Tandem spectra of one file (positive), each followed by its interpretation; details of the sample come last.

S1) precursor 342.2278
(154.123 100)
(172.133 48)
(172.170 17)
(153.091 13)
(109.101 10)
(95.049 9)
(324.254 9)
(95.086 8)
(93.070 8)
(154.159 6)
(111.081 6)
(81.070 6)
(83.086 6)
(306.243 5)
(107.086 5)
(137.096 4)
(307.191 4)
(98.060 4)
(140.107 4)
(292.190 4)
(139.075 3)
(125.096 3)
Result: The ion is C18H32NO5+. (p = 0.99). Observed at 8.1 min.
Annotated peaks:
81.070 C6H9+
83.086 C6H11+
93.070 C7H9+
95.049 C6H7O+
95.086 C7H11+
107.086 C8H11+
109.101 C8H13+
111.081 C7H11O+
137.096 C9H13O+
153.091 C9H13O2+ (C9H19NO3 lost)
154.123 C9H16NO+ (C9H16O4 lost)
154.159 C10H20N+ (C8H12O5 lost)
172.133 C9H18NO2+ (C9H14O3 lost)
172.170 C10H22NO+ (C8H10O4 lost)
307.191 C18H27O4+ (H2O + NH3 lost)

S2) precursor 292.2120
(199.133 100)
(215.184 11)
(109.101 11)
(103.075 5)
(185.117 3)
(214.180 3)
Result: Ion C14H30NO5+, likely [M+NH4]+ of C14H26O5; structure open. Likely class: Fatty Acyls. (p = 0.92). Observed at 7.8 min.
Ranked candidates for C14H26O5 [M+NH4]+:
COCCOCCOC(=O)CCCCCCC(C)=O (in silico), p=12%
none of these, p=88%
Annotated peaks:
103.075 C5H11O2+ (C9H19NO3 lost)
109.101 C8H13+ (C6H17NO5 lost)
199.133 C11H19O3+ (C3H11NO2 lost)

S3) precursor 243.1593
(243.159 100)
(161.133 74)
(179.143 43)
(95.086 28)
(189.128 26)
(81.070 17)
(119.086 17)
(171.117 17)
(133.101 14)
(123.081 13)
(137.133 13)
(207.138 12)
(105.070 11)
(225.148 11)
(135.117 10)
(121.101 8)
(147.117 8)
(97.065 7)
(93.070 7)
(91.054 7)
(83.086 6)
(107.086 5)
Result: The ion is C13H23O4+. Likely class: Fatty Acyls. (p = 1.00). Observed at 7.9 min.
Annotated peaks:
81.070 C6H9+ (C7H14O4 lost)
83.086 C6H11+ (C7H12O4 lost)
91.054 C7H7+ (C6H16O4 lost)
93.070 C7H9+ (C6H14O4 lost)
95.086 C7H11+ (C6H12O4 lost)
97.065 C6H9O+ (C7H14O3 lost)
105.070 C8H9+ (C5H14O4 lost)
107.086 C8H11+ (C5H12O4 lost)
119.086 C9H11+ (C4H12O4 lost)
121.101 C9H13+ (C4H10O4 lost)
123.081 C8H11O+ (C5H12O3 lost)
133.101 C10H13+ (C3H10O4 lost)
135.117 C10H15+ (C3H8O4 lost)
137.133 C10H17+ (C3H6O4 lost)
147.117 C11H15+ (C2H8O4 lost)
161.133 C12H17+ (CH6O4 lost)
171.117 C13H15+ (H8O4 lost)
179.143 C12H19O+ (CH2O2 + H2O lost)
189.128 C13H17O+ (3 H2O lost)
207.138 C13H19O2+ (2 H2O lost)
225.148 C13H21O3+ (H2O lost)
243.159 precursor

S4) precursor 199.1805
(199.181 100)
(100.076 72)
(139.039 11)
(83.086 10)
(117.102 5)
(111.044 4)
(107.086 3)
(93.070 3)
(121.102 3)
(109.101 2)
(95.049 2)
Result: Ion C11H23N2O+, likely [M+H]+ of C11H22N2O; structure open. (p = 0.97). Observed at 7.6 min.
Annotated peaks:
83.086 C6H11+ (C5H12N2O lost)
93.070 C7H9+ (C4H14N2O lost)
100.076 C5H10NO+ (C6H13N lost)
107.086 C8H11+ (C3H12N2O lost)
117.102 C5H13N2O+ (C6H10 lost)
199.181 precursor

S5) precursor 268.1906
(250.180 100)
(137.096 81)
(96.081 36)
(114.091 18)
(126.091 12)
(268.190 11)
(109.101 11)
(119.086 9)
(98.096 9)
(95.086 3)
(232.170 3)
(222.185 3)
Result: The ion is C15H26NO3+. (p = 1.00). Observed at 7.9 min.
Ranked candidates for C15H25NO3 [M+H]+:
2-[1-[(2-oxoazepan-1-yl)methyl]cyclohexyl]acetic acid, O=C(O)CC1(CN2CCCCCC2=O)CCCCC1, p=25%
none of these, p=75%
Annotated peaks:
96.081 C6H10N+ (C9H16O3 lost)
98.096 C6H12N+ (C9H14O3 lost)
109.101 C8H13+ (C7H13NO3 lost)
114.091 C6H12NO+ (C9H14O2 lost)
119.086 C9H11+ (C6H15NO3 lost)
126.091 C7H12NO+ (C8H14O2 lost)
137.096 C9H13O+ (C6H13NO2 lost)
250.180 C15H24NO2+ (H2O lost)
268.190 precursor

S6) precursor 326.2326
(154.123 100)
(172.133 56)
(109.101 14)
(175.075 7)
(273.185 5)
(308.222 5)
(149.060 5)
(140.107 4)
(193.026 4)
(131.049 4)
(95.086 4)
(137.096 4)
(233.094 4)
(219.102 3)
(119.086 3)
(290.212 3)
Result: The ion is C18H32NO4+. (p = 1.00). Observed at 8.0 min.
Annotated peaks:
109.101 C8H13+
140.107 C8H14NO+ (C10H18O3 lost)
149.060 C9H9O2+ (C9H23NO2 lost)
154.123 C9H16NO+ (C9H16O3 lost)
172.133 C9H18NO2+ (C9H14O2 lost)
175.075 C11H11O2+ (C7H21NO2 lost)
273.185 C18H25O2+ (2 H2O + NH3 lost)
308.222 C18H30NO3+ (H2O lost)

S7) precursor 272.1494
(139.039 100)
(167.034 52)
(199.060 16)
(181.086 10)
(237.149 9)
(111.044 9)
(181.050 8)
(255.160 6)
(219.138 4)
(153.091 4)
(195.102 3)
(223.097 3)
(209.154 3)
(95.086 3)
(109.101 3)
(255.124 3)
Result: Ion C13H22NO5+, likely [M+NH4]+ of C13H18O5; structure open. (p = 0.91). Observed at 7.7 min.
Annotated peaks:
111.044 C6H7O2+ (C7H15NO3 lost)
139.039 C7H7O3+ (C6H15NO2 lost)
181.086 C10H13O3+ (C3H9NO2 lost)
199.060 C9H11O5+ (C4H11N lost)

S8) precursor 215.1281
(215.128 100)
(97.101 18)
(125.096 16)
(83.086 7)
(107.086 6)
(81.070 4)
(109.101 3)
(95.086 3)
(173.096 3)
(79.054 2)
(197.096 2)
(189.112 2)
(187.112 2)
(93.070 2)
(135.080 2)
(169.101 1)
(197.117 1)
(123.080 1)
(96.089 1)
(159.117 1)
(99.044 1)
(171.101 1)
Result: The ion is C11H19O4+. (p = 1.00). Observed at 7.8 min.
Annotated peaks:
79.054 C6H7+ (C5H12O4 lost)
81.070 C6H9+ (C5H10O4 lost)
83.086 C6H11+ (C5H8O4 lost)
93.070 C7H9+ (C4H10O4 lost)
95.086 C7H11+ (C4H8O4 lost)
97.101 C7H13+ (C4H6O4 lost)
99.044 C5H7O2+ (C6H12O2 lost)
107.086 C8H11+ (C3H8O4 lost)
109.101 C8H13+ (C3H6O4 lost)
123.080 C8H11O+ (C3H8O3 lost)
125.096 C8H13O+ (C3H6O3 lost)
135.080 C9H11O+ (C2H8O3 lost)
171.101 C9H15O3+ (C2H4O lost)
189.112 C9H17O4+ (C2H2 lost)
197.117 C11H17O3+ (H2O lost)
215.128 precursor

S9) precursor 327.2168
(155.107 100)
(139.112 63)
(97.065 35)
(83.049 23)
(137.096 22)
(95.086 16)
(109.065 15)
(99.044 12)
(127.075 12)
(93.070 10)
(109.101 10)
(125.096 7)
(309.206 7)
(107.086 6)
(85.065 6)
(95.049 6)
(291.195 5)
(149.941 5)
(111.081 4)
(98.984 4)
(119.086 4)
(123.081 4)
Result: The ion is C18H31O5+. (p = 0.93). Observed at 7.6 min.
Annotated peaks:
83.049 C5H7O+
85.065 C5H9O+
93.070 C7H9+
95.049 C6H7O+
95.086 C7H11+
97.065 C6H9O+
99.044 C5H7O2+
107.086 C8H11+
109.065 C7H9O+
109.101 C8H13+
111.081 C7H11O+
119.086 C9H11+
125.096 C8H13O+
127.075 C7H11O2+
137.096 C9H13O+ (C9H18O4 lost)
139.112 C9H15O+ (C9H16O4 lost)
155.107 C9H15O2+ (C9H16O3 lost)
291.195 C18H27O3+ (2 H2O lost)
309.206 C18H29O4+ (H2O lost)

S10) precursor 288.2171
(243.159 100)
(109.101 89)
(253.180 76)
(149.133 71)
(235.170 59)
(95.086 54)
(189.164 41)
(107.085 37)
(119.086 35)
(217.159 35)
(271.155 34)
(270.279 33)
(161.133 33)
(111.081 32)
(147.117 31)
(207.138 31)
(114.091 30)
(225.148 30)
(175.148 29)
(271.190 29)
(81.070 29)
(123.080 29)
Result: The ion is C15H30NO4+. (p = 1.00). Observed at 7.9 min.
Annotated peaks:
81.070 C6H9+
95.086 C7H11+ (C8H19NO4 lost)
107.085 C8H11+ (C7H19NO4 lost)
109.101 C8H13+ (C7H17NO4 lost)
111.081 C7H11O+ (C8H19NO3 lost)
119.086 C9H11+ (C6H19NO4 lost)
123.080 C8H11O+ (C7H19NO3 lost)
147.117 C11H15+ (C4H15NO4 lost)
149.133 C11H17+ (C4H13NO4 lost)
161.133 C12H17+ (C3H13NO4 lost)
175.148 C13H19+ (C2H11NO4 lost)
189.164 C14H21+ (CH9NO4 lost)
207.138 C13H19O2+ (C2H11NO2 lost)
217.159 C15H21O+ (H9NO3 lost)
225.148 C13H21O3+ (C2H9NO lost)
235.170 C15H23O2+ (2 H2O + NH3 lost)
243.159 C13H23O4+ (C2H7N lost)
253.180 C15H25O3+ (H2O + NH3 lost)
271.190 C15H27O4+ (NH3 lost)

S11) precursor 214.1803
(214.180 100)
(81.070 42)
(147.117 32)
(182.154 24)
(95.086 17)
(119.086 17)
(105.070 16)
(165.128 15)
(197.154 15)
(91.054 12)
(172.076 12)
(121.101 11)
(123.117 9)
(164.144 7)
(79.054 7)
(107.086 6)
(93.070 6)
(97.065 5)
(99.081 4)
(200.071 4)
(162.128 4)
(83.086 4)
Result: The ion is C12H24NO2+. (p = 1.00). Observed at 7.8 min.
Annotated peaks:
79.054 C6H7+ (C6H17NO2 lost)
81.070 C6H9+ (C6H15NO2 lost)
83.086 C6H11+ (C6H13NO2 lost)
91.054 C7H7+ (C5H17NO2 lost)
93.070 C7H9+ (C5H15NO2 lost)
95.086 C7H11+ (C5H13NO2 lost)
97.065 C6H9O+ (C6H15NO lost)
99.081 C6H11O+ (C6H13NO lost)
105.070 C8H9+ (C4H15NO2 lost)
107.086 C8H11+ (C4H13NO2 lost)
119.086 C9H11+ (C3H13NO2 lost)
121.101 C9H13+ (C3H11NO2 lost)
123.117 C9H15+ (C3H9NO2 lost)
147.117 C11H15+ (CH9NO2 lost)
162.128 C11H16N+ (CH8O2 lost)
164.144 C11H18N+ (CH6O2 lost)
165.128 C11H17O+ (CH7NO lost)
182.154 C11H20NO+ (CH4O lost)
197.154 C12H21O2+ (NH3 lost)
214.180 precursor

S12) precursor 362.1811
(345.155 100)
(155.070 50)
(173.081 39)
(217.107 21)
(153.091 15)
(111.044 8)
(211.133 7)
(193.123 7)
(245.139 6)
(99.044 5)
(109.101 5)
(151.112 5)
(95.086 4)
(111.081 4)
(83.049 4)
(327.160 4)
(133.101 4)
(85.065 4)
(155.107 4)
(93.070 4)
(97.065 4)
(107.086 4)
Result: Ion C16H28NO8+, likely [M+NH4]+ of C16H24O8; structure open. Likely class: Carboxylic acids and derivatives. (p = 0.94). Observed at 7.7 min.
Ranked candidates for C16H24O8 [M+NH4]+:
1,4,11,14-tetraoxacycloicosane-5,10,15,20-tetrone, O=C1CCCCC(=O)OCCOC(=O)CCCCC(=O)OCCO1, p=42%
1,6,11,16-tetraoxacycloicosane-2,5,12,15-tetrone, O=C1CCC(=O)OCCCCOC(=O)CCC(=O)OCCCCO1, p=3%
none of these, p=55%
Annotated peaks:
83.049 C5H7O+
95.086 C7H11+
99.044 C5H7O2+
109.101 C8H13+
111.044 C6H7O2+
111.081 C7H11O+
151.112 C10H15O+
153.091 C9H13O2+
155.070 C8H11O3+
173.081 C8H13O4+ (C8H15NO4 lost)
193.123 C12H17O2+ (C4H11NO6 lost)
211.133 C12H19O3+ (C4H9NO5 lost)
217.107 C10H17O5+ (C6H11NO3 lost)
245.139 C12H21O5+ (C4H7NO3 lost)
345.155 C16H25O8+ (NH3 lost)

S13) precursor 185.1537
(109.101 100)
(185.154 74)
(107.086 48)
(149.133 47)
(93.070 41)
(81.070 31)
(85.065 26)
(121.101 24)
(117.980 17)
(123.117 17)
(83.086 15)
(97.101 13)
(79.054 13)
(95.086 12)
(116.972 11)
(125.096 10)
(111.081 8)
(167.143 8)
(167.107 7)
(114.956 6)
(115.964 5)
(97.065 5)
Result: Ion C11H21O2+, likely [M+H]+ of C11H20O2; structure open. (p = 0.89). Observed at 7.7 min.
Annotated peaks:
79.054 C6H7+ (C5H14O2 lost)
81.070 C6H9+ (C5H12O2 lost)
83.086 C6H11+ (C5H10O2 lost)
85.065 C5H9O+ (C6H12O lost)
93.070 C7H9+ (C4H12O2 lost)
95.086 C7H11+ (C4H10O2 lost)
97.065 C6H9O+ (C5H12O lost)
97.101 C7H13+ (C4H8O2 lost)
107.086 C8H11+ (C3H10O2 lost)
109.101 C8H13+ (C3H8O2 lost)
111.081 C7H11O+ (C4H10O lost)
121.101 C9H13+ (C2H8O2 lost)
123.117 C9H15+ (C2H6O2 lost)
125.096 C8H13O+ (C3H8O lost)
149.133 C11H17+ (2 H2O lost)
167.143 C11H19O+ (H2O lost)
185.154 precursor

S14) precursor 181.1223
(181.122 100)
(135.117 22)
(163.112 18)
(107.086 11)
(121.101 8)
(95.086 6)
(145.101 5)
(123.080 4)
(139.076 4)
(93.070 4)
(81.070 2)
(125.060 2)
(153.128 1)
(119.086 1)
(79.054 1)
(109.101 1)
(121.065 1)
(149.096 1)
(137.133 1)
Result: Level 2: Dihydroactinidiolide | C11H16O2 | [M+H]+ | CC1(C)CCCC2(C)OC(=O)C=C12 A positional isomer or stereoisomer could give the same spectrum. Class: Organoheterocyclic compounds / Benzofurans. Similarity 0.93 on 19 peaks. Observed at 8.0 min.
Annotated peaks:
79.054 C6H7+ (C5H10O2 lost)
81.070 C6H9+ (C5H8O2 lost)
93.070 C7H9+ (C4H8O2 lost)
95.086 C7H11+ (C4H6O2 lost)
107.086 C8H11+ (C3H6O2 lost)
109.101 C8H13+ (C3H4O2 lost)
119.086 C9H11+ (C2H6O2 lost)
121.065 C8H9O+ (C3H8O lost)
121.101 C9H13+ (C2H4O2 lost)
123.080 C8H11O+ (C3H6O lost)
125.060 C7H9O2+ (C4H8 lost)
135.117 C10H15+ (CH2O2 lost)
137.133 C10H17+ (CO2 lost)
139.076 C8H11O2+ (C3H6 lost)
145.101 C11H13+ (2 H2O lost)
153.128 C10H17O+ (CO lost)
163.112 C11H15O+ (H2O lost)
181.122 precursor

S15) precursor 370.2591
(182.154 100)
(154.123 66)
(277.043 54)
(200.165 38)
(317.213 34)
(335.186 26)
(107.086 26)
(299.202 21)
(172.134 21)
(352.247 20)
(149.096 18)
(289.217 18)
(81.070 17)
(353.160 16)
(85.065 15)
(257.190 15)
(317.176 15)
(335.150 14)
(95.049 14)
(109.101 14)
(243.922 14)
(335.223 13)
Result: The ion is C20H36NO5+. (p = 1.00). Observed at 7.6 min.
Annotated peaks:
81.070 C6H9+
85.065 C5H9O+
95.049 C6H7O+
107.086 C8H11+
109.101 C8H13+
149.096 C10H13O+
154.123 C9H16NO+
172.134 C9H18NO2+ (C11H18O3 lost)
182.154 C11H20NO+ (C9H16O4 lost)
200.165 C11H22NO2+ (C9H14O3 lost)
257.190 C18H25O+ (C2H11NO4 lost)
289.217 C19H29O2+ (CH7NO3 lost)
299.202 C20H27O2+ (H9NO3 lost)

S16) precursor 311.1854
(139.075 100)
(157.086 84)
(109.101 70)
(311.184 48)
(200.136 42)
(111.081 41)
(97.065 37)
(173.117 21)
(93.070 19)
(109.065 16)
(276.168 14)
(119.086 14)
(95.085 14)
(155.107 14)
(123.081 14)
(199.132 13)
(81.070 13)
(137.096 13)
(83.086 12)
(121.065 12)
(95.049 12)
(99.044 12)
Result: The ion is C17H27O5+. (p = 0.99). Observed at 8.1 min.
Annotated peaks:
81.070 C6H9+
83.086 C6H11+
93.070 C7H9+
95.049 C6H7O+
95.085 C7H11+
97.065 C6H9O+
99.044 C5H7O2+
109.065 C7H9O+
109.101 C8H13+
111.081 C7H11O+
119.086 C9H11+ (C8H16O5 lost)
121.065 C8H9O+ (C9H18O4 lost)
123.081 C8H11O+ (C9H16O4 lost)
137.096 C9H13O+ (C8H14O4 lost)
139.075 C8H11O2+ (C9H16O3 lost)
155.107 C9H15O2+ (C8H12O3 lost)
157.086 C8H13O3+ (C9H14O2 lost)
173.117 C9H17O3+ (C8H10O2 lost)
199.132 C11H19O3+ (C6H8O2 lost)
311.184 precursor

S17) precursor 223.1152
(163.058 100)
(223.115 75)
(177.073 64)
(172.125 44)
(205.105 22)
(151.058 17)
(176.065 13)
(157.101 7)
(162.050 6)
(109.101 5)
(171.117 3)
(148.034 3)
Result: The ion is C13H19OS+. Likely class: Thiophenols. (p = 1.00). Observed at 8.0 min.
Annotated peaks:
109.101 C8H13+ (C5H6OS lost)
151.058 C9H11S+ (C4H8O lost)
157.101 C12H13+ (CH6OS lost)
163.058 C10H11S+ (C3H8O lost)
172.125 C13H16+•
176.065 C11H12S+•
177.073 C11H13S+ (C2H6O lost)
205.105 C13H17S+ (H2O lost)
223.115 precursor

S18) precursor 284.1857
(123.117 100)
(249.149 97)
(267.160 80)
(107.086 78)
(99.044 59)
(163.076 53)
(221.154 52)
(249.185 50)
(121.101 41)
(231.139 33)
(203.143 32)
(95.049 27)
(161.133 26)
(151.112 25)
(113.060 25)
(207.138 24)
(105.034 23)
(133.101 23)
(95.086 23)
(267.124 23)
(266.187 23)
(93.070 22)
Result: The ion is C15H26NO4+. (p = 1.00). Observed at 7.6 min.
Annotated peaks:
93.070 C7H9+ (C8H17NO4 lost)
95.049 C6H7O+ (C9H19NO3 lost)
95.086 C7H11+ (C8H15NO4 lost)
99.044 C5H7O2+ (C10H19NO2 lost)
105.034 C7H5O+ (C8H21NO3 lost)
107.086 C8H11+ (C7H15NO4 lost)
113.060 C6H9O2+ (C9H17NO2 lost)
121.101 C9H13+ (C6H13NO4 lost)
123.117 C9H15+ (C6H11NO4 lost)
133.101 C10H13+ (C5H13NO4 lost)
151.112 C10H15O+ (C5H11NO3 lost)
161.133 C12H17+ (C3H9NO4 lost)
203.143 C14H19O+ (CH7NO3 lost)
207.138 C13H19O2+ (C2H7NO2 lost)
221.154 C14H21O2+ (CH5NO2 lost)
231.139 C15H19O2+ (2 H2O + NH3 lost)
249.149 C15H21O3+ (H2O + NH3 lost)
267.160 C15H23O4+ (NH3 lost)

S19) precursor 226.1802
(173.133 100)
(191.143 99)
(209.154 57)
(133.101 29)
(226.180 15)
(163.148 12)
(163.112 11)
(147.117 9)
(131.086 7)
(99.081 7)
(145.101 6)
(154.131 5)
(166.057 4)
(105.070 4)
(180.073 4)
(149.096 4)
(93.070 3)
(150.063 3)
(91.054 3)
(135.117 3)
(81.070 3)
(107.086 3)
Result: The ion is C13H24NO2+. (p = 1.00). Observed at 8.0 min.
Annotated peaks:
99.081 C6H11O+ (C7H13NO lost)
105.070 C8H9+ (C5H15NO2 lost)
131.086 C10H11+ (C3H13NO2 lost)
133.101 C10H13+ (C3H11NO2 lost)
145.101 C11H13+ (C2H11NO2 lost)
147.117 C11H15+ (C2H9NO2 lost)
163.112 C11H15O+ (C2H9NO lost)
163.148 C12H19+ (CH5NO2 lost)
173.133 C13H17+ (2 H2O + NH3 lost)
191.143 C13H19O+ (H2O + NH3 lost)
209.154 C13H21O2+ (NH3 lost)
226.180 precursor

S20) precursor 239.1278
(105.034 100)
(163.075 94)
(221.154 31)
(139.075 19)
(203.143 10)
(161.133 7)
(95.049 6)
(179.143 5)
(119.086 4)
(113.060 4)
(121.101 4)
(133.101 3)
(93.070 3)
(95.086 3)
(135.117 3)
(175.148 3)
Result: Ion C13H19O4+, likely [M+H]+ of C13H18O4; structure open. Likely class: Benzene and substituted derivatives. (p = 0.95). Observed at 8.0 min.
Annotated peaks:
95.049 C6H7O+ (C7H12O3 lost)
105.034 C7H5O+ (C6H14O3 lost)
119.086 C9H11+ (C4H8O4 lost)
139.075 C8H11O2+ (C5H8O2 lost)
161.133 C12H17+ (CH2O4 lost)
163.075 C10H11O2+ (C3H8O2 lost)

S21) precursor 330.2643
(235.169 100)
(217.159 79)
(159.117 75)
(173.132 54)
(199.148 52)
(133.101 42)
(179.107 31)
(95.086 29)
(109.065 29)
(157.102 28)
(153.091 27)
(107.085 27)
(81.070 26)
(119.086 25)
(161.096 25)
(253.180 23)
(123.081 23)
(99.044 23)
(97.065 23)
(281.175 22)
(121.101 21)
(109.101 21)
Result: The ion is C18H36NO4+. (p = 0.94). Observed at 7.8 min.
Annotated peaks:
81.070 C6H9+
95.086 C7H11+
97.065 C6H9O+
99.044 C5H7O2+
107.085 C8H11+
109.065 C7H9O+
109.101 C8H13+
119.086 C9H11+
121.101 C9H13+
123.081 C8H11O+
133.101 C10H13+ (C8H23NO4 lost)
153.091 C9H13O2+ (C9H23NO2 lost)
157.102 C12H13+ (C6H23NO4 lost)
159.117 C12H15+ (C6H21NO4 lost)
161.096 C11H13O+ (C7H23NO3 lost)
173.132 C13H17+ (C5H19NO4 lost)
179.107 C11H15O2+ (C7H21NO2 lost)
199.148 C15H19+ (C3H17NO4 lost)
217.159 C15H21O+ (C3H15NO3 lost)
235.169 C15H23O2+ (C3H13NO2 lost)
253.180 C15H25O3+ (C3H11NO lost)

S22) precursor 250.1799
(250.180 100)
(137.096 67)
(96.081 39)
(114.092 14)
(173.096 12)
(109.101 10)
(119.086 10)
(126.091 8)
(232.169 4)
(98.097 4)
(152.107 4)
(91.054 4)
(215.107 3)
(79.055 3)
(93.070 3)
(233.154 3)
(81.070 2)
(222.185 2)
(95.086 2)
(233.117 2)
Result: The ion is C15H24NO2+. (p = 1.00). Observed at 7.9 min.
Annotated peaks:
79.055 C6H7+ (C9H17NO2 lost)
91.054 C7H7+ (C8H17NO2 lost)
93.070 C7H9+ (C8H15NO2 lost)
96.081 C6H10N+ (C9H14O2 lost)
98.097 C6H12N+ (C9H12O2 lost)
109.101 C8H13+ (C7H11NO2 lost)
114.092 C6H12NO+ (C9H12O lost)
119.086 C9H11+ (C6H13NO2 lost)
126.091 C7H12NO+ (C8H12O lost)
137.096 C9H13O+ (C6H11NO lost)
152.107 C9H14NO+ (C6H10O lost)
173.096 C12H13O+ (C3H11NO lost)
232.169 C15H22NO+ (H2O lost)
233.154 C15H21O2+ (NH3 lost)
250.180 precursor

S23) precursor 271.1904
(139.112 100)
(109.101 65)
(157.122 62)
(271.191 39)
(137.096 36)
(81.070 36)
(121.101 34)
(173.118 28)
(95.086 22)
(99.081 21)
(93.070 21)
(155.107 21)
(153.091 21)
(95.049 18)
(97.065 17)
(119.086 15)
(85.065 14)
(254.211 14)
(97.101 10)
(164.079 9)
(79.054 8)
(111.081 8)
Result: The ion is C15H27O4+. (p = 1.00). Observed at 7.7 min.
Annotated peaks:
79.054 C6H7+ (C9H20O4 lost)
81.070 C6H9+ (C9H18O4 lost)
85.065 C5H9O+ (C10H18O3 lost)
93.070 C7H9+ (C8H18O4 lost)
95.049 C6H7O+ (C9H20O3 lost)
95.086 C7H11+ (C8H16O4 lost)
97.065 C6H9O+ (C9H18O3 lost)
97.101 C7H13+ (C8H14O4 lost)
99.081 C6H11O+ (C9H16O3 lost)
109.101 C8H13+ (C7H14O4 lost)
111.081 C7H11O+ (C8H16O3 lost)
119.086 C9H11+ (C6H16O4 lost)
121.101 C9H13+ (C6H14O4 lost)
137.096 C9H13O+ (C6H14O3 lost)
139.112 C9H15O+ (C6H12O3 lost)
153.091 C9H13O2+ (C6H14O2 lost)
155.107 C9H15O2+ (C6H12O2 lost)
157.122 C9H17O2+ (C6H10O2 lost)
173.118 C9H17O3+ (C6H10O lost)
271.191 precursor

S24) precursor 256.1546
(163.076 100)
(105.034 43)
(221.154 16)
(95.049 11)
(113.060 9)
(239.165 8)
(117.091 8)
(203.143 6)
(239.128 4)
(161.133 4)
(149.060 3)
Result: Ion C13H22NO4+, likely [M+NH4]+ of C13H18O4; structure open. (p = 0.98). Observed at 7.7 min.
Ranked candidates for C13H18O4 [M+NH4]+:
1-(2-hydroxypropoxy)propan-2-yl benzoate, CC(O)COCC(C)OC(=O)c1ccccc1, p=8%
2-(2-hydroxypropoxy)propyl benzoate, CC(O)COC(C)COC(=O)c1ccccc1, p=5%
3-(3-hydroxypropoxy)propyl benzoate, O=C(OCCCOCCCO)c1ccccc1, p=4%
none of these, p=83%
Annotated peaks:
95.049 C6H7O+ (C7H15NO3 lost)
105.034 C7H5O+ (C6H17NO3 lost)
113.060 C6H9O2+ (C7H13NO2 lost)
117.091 C6H13O2+ (C7H9NO2 lost)
161.133 C12H17+ (CH5NO4 lost)
163.076 C10H11O2+ (C3H11NO2 lost)
239.128 C13H19O4+ (NH3 lost)

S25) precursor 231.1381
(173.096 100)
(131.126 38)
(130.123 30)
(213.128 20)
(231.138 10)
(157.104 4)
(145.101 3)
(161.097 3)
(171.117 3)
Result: The ion is C15H19O2+. (p = 1.00). Observed at 8.0 min.
Annotated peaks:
173.096 C12H13O+ (C3H6O lost)
213.128 C15H17O+ (H2O lost)
231.138 precursor

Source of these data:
Source given for the study: environmental samples
MS platform: Q Exactive
Preparation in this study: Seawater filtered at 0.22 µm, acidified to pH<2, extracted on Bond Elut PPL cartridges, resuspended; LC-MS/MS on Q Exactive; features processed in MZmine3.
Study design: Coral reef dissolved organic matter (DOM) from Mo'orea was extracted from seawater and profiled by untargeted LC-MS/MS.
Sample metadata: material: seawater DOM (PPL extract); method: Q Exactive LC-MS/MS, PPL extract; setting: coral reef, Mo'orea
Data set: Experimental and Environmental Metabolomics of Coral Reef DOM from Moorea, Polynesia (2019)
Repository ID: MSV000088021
